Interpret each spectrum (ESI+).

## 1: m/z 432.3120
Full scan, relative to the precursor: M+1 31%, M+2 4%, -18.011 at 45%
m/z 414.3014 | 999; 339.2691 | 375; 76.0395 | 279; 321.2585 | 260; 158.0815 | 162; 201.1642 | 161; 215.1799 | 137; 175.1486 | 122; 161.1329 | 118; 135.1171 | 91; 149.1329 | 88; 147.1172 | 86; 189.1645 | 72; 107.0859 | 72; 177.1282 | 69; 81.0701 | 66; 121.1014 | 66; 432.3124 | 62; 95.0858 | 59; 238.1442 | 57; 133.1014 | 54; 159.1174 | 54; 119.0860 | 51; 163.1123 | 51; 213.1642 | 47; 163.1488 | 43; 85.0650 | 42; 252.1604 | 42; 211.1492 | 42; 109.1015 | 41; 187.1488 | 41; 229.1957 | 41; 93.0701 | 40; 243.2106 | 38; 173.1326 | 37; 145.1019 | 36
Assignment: Main product ions: 414.3014 C26H40NO3+, 339.2691 C24H35O+, 321.2585 C24H33+, 201.1642 C15H21+, 158.0815 C7H12NO3+, 76.0395 C2H6NO2+. Composition C26H42NO4+; not identified further. Likely class: Steroids and steroid derivatives. May be an in-source fragment. Confidence 1.00. Elutes at 4.8 min. Collision energy 30.

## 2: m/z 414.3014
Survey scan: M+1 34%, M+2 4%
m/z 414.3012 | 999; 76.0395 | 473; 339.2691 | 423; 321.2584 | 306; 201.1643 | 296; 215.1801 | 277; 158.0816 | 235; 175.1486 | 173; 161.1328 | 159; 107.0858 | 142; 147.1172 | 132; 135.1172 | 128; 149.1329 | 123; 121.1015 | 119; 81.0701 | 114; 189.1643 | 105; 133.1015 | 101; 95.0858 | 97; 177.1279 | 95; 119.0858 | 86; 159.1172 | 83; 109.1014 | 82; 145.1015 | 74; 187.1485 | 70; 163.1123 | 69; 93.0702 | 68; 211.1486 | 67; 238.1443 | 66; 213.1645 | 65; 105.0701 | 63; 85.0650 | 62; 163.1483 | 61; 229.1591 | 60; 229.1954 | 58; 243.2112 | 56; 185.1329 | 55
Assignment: Peaks explained: 339.2691 C24H35O+, 321.2584 C24H33+, 76.0395 C2H6NO2+. Composition C26H40NO3+; not identified further. Likely class: Steroids and steroid derivatives. May be an in-source fragment. Confidence 1.00. Elutes at 4.8 min. Collision energy 30.

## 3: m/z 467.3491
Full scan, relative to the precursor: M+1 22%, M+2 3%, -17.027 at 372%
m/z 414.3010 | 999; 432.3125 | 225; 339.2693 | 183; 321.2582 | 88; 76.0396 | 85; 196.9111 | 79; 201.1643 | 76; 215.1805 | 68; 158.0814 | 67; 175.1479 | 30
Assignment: Assigned ions: 432.3125 C26H42NO4+, 414.3010 C26H40NO3+, 339.2693 C24H35O+. Formula C26H43NO5, ion [M+NH4]+. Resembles Glycoursodeoxycholic acid (CC(CCC(=O)NCC(=O)O)C1CCC2C3C(O)CC4CC(O)CCC4(C)C3CCC12C) but not peak for peak; possibly an isomer. Class: Lipids and lipid-like molecules > Steroids and steroid derivatives. Elutes at 4.8 min. Collision energy 30.

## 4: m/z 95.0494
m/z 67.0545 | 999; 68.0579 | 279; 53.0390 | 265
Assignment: Fragment formulas: 67.0545 C5H7+, 53.0390 C4H5+. Composition C6H7O+; not identified further. Confidence 0.97. Elutes at 4.8 min. Collision energy 30.
Candidates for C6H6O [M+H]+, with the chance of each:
0.09 bicyclo[3.1.0]hex-1(5)-en-6-one, O=c1c2c1CCC2
0.03 3-ethenylcyclopropene-1-carbaldehyde, C=CC1C=C1C=O
0.88 something else

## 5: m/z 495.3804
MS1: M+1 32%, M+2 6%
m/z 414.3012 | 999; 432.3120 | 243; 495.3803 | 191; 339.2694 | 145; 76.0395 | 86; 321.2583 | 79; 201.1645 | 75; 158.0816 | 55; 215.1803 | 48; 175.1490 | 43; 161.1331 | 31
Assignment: C28H51N2O5+; most likely C28H47NO5 as [M+NH4]+. No structure assigned. Likely class: Steroids and steroid derivatives. Confidence 0.74. Elutes at 4.8 min. Collision energy 30.
Candidates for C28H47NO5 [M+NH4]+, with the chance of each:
0.06 CCOC(=O)CNC(=O)CCC(C)C1CCC2C3CCC4CC(O)CCC4(C)C3CC(O)C12C
0.06 CCOC(=O)CNC(=O)CCC(C)C1CCC2C3C(O)CC4CC(O)CCC4(C)C3CCC12C
0.03 CCOC1CCC2(C)C(C1)CC(O)C1C2CCC2(C)C(C(C)CCC(=O)NCC(=O)O)CCC12 (in silico)
0.85 something else

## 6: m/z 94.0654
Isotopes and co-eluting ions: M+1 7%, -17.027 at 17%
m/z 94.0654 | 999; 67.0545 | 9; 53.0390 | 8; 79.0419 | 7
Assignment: Fragments: 67.0545 C5H7+, 53.0390 C4H5+. Composition C6H8N+; not identified further. Likely class: Pyridines and derivatives. Confidence 1.00. Elutes at 4.8 min. Collision energy 30.

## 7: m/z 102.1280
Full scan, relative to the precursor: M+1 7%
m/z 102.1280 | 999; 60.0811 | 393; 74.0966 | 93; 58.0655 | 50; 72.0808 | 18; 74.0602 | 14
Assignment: Peaks explained: 74.0966 C4H12N+, 60.0811 C3H10N+, 58.0655 C3H8N+. Composition C6H16N+; not identified further. Likely class: Organonitrogen compounds. Confidence 1.00. Elutes at 4.8 min. Collision energy 30.

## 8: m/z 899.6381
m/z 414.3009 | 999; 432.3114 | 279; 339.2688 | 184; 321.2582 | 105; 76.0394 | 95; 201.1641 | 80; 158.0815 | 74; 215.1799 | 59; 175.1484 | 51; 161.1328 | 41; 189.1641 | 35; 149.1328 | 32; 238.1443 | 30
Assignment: Main product ions: 432.3114 C26H42NO4+, 414.3009 C26H40NO3+, 339.2688 C24H35O+, 321.2582 C24H33+. Composition C52H87N2O10+; not identified further. Likely class: Steroids and steroid derivatives. Confidence 1.00. Elutes at 4.8 min. Collision energy 30.
Candidates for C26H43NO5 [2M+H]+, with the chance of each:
0.30 glycodeoxycholic acid, CC(CCC(=O)NCC(=O)O)C1CCC2C3CCC4CC(O)CCC4(C)C3CC(O)C12C
0.29 Glycoursodeoxycholic acid, CC(CCC(=O)NCC(=O)O)C1CCC2C3C(O)CC4CC(O)CCC4(C)C3CCC12C
0.04 Glycohyodeoxycholic acid, CC(CCC(=O)NCC(=O)O)C1CCC2C3CC(O)C4CC(O)CCC4(C)C3CCC12C
0.37 something else

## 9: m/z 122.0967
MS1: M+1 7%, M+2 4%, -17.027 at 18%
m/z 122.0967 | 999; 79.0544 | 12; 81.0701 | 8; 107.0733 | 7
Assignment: Assigned ions: 81.0701 C6H9+, 79.0544 C6H7+. Composition C8H12N+; not identified further. Confidence 1.00. Elutes at 4.9 min. Collision energy 30.

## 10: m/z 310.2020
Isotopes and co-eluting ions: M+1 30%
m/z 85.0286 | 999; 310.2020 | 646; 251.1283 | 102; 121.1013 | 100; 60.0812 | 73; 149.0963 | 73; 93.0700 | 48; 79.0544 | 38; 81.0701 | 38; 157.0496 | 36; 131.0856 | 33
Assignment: acylcarnitine; CAR 10:3; C17H27NO4; [M+H]+. The chain is known only by its carbons and double bonds. Elutes at 4.9 min. Collision energy 30.

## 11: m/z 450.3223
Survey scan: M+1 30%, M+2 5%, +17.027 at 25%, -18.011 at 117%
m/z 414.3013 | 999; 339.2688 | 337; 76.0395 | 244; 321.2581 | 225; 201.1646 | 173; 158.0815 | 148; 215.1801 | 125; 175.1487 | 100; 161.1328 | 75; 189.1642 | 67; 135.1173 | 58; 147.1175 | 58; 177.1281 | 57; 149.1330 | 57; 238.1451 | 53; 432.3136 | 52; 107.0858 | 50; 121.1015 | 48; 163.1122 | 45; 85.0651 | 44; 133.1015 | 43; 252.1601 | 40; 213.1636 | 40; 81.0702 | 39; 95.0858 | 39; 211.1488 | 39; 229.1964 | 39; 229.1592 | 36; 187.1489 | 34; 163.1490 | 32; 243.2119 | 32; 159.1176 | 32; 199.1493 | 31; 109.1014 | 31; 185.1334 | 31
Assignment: Losses: H4O2 (two waters) to 414.3013. Putatively Glycoursodeoxycholic acid (C26H43NO5, [M+H]+): C1CC2C3C(O)CC4CC(O)CCC4(C)C3CCC2(C)C1C(C)CCC(=O)NCC(=O)O The spectrum does not separate it from glycodeoxycholic acid (CC(CCC(=O)NCC(=O)O)C1CCC2C3CCC4CC(O)CCC4(C)C3CC(O)C12C). (Lipids and lipid-like molecules / Steroids and steroid derivatives). Elutes at 4.9 min. Collision energy 30.

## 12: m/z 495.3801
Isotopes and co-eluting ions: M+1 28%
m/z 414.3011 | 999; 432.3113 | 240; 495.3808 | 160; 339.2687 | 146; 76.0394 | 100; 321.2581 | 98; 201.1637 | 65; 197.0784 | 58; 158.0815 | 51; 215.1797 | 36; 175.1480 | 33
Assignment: C28H51N2O5+; most likely C28H47NO5 as [M+NH4]+. No structure assigned. Likely class: Steroids and steroid derivatives. Confidence 0.74. Elutes at 4.9 min. Collision energy 30.
Candidates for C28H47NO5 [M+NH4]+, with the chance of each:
0.06 CCOC(=O)CNC(=O)CCC(C)C1CCC2C3CCC4CC(O)CCC4(C)C3CC(O)C12C
0.06 CCOC(=O)CNC(=O)CCC(C)C1CCC2C3C(O)CC4CC(O)CCC4(C)C3CCC12C
0.03 CCOC1CCC2(C)C(C1)CC(O)C1C2CCC2(C)C(C(C)CCC(=O)NCC(=O)O)CCC12 (in silico)
0.85 something else

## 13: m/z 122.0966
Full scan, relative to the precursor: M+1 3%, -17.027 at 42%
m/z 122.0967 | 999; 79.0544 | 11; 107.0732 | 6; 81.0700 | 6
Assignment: Composition C8H12N+; not identified further. Confidence 1.00. Elutes at 4.9 min. Collision energy 30.

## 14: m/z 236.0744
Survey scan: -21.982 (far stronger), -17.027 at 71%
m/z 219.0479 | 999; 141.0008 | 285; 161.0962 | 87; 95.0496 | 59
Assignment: Fragment formulas: 219.0479 C12H11O2S+, 161.0962 C11H13O+, 141.0008 C6H5O2S+, 95.0496 C6H7O+. Diphenylsulfone, O=S(=O)(c1ccccc1)c1ccccc1; C12H10O2S, [M+NH4]+. No standard was run. Likely class: Benzene and substituted derivatives. Confidence 0.95. Elutes at 4.9 min. Collision energy 30.
Candidates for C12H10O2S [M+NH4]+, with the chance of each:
0.95 Diphenylsulfone, O=S(=O)(c1ccccc1)c1ccccc1
0.05 something else

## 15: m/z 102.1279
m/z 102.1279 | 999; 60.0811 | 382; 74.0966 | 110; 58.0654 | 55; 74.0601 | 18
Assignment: Fragments: 74.0966 C4H12N+, 60.0811 C3H10N+, 58.0654 C3H8N+. Composition C6H16N+; not identified further. Likely class: Organonitrogen compounds. Confidence 1.00. Elutes at 4.9 min. Collision energy 30.

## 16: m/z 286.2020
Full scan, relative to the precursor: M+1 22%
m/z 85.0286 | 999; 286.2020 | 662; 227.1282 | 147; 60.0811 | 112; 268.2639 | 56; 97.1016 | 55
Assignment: Fragment formulas: 227.1282 C12H19O4+, 85.0286 C4H5O2+, 60.0811 C3H10N+. Composition C15H28NO4+; not identified further. Likely class: Fatty Acyls. Confidence 1.00. Elutes at 4.9 min. Collision energy 30.

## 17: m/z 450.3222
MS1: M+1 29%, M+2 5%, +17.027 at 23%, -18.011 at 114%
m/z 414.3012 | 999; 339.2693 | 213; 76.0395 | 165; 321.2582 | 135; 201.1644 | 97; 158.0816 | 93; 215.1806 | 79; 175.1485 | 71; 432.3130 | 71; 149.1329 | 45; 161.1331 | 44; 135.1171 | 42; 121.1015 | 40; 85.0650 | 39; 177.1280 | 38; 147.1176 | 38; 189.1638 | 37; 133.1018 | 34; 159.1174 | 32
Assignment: Assigned ions: 414.3012 C26H40NO3+, 339.2693 C24H35O+, 321.2582 C24H33+, 201.1644 C15H21+, 158.0816 C7H12NO3+, 76.0395 C2H6NO2+. Level 2: Glycoursodeoxycholic acid | C26H43NO5 | [M+H]+ | CC(CCC(=O)NCC(=O)O)C1CCC2C3C(O)CC4CC(O)CCC4(C)C3CCC12C The spectrum does not separate it from glycodeoxycholic acid (CC(CCC(=O)NCC(=O)O)C1CCC2C3CCC4CC(O)CCC4(C)C3CC(O)C12C). (Lipids and lipid-like molecules / Steroids and steroid derivatives). Elutes at 4.9 min. Collision energy 30.

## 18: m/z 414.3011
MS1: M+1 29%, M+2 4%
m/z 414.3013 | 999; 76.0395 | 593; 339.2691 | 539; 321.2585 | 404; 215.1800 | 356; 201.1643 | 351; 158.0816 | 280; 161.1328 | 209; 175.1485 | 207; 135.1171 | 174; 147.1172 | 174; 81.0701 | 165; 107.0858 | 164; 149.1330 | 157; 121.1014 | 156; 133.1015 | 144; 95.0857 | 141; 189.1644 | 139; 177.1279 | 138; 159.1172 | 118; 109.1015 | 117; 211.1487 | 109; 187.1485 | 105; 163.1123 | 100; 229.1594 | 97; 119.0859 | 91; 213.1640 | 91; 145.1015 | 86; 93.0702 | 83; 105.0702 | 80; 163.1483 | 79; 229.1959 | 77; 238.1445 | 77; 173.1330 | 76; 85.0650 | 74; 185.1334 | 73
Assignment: Fragments: 339.2691 C24H35O+, 321.2585 C24H33+, 215.1800 C16H23+, 201.1643 C15H21+, 158.0816 C7H12NO3+, 76.0395 C2H6NO2+. Composition C26H40NO3+; not identified further. Likely class: Steroids and steroid derivatives. May be an in-source fragment. Confidence 1.00. Elutes at 4.9 min. Collision energy 30.

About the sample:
Species: Homo sapiens
Mass spectrometer: Thermo Q Exactive Plus Orbitrap
Run details: time: time point 4; method: HILIC, positive mode; material: jejunum lumen supernatant; factor: Time point 4
Study: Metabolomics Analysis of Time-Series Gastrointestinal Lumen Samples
